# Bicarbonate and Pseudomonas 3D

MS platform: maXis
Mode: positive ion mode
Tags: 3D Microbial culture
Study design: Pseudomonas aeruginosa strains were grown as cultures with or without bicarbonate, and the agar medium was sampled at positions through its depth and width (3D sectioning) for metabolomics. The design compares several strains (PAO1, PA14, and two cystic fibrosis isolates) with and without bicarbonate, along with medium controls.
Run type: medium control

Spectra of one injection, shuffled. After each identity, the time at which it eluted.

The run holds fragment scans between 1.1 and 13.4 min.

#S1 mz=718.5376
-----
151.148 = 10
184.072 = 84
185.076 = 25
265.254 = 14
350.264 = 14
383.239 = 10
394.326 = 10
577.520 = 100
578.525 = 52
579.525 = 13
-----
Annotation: Fragment formulas: 578.525 C33H73NO4P+, 577.520 C37H69O4+, 265.254 C18H33O+. The ion is C39H77NO8P+. Likely class: Glycerophospholipids. Confidence 0.99. Observed at 8.6 min.

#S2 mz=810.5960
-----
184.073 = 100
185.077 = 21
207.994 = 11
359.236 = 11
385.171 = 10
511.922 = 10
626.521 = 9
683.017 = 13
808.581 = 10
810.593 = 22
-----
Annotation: Fragments are those of a phosphatidylcholine. Mass fits PC 38:4, C46H84NO8P, as [M+H]+. Only the total of carbons and double bonds is known. Observed at 8.2 min.

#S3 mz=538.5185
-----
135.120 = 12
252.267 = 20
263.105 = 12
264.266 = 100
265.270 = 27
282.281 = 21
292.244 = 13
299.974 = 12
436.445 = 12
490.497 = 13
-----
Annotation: Head-group and chain ions give ceramide: Cer 18:1;O2/16:0, C34H67NO3, [M+H]+. Observed at 8.0 min.

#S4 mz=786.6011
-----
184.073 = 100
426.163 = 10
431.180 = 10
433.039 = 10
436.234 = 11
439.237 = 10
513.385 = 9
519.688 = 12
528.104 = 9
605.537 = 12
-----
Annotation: Lipid: PC 36:2 (C44H84NO8P, [M+H]+). Observed at 7.1 min.

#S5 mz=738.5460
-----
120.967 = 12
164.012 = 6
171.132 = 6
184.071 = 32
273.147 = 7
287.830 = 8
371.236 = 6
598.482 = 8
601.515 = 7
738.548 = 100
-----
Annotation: Lipid: PC O-34:5 (C42H76NO7P, [M+H]+). Observed at 10.9 min.
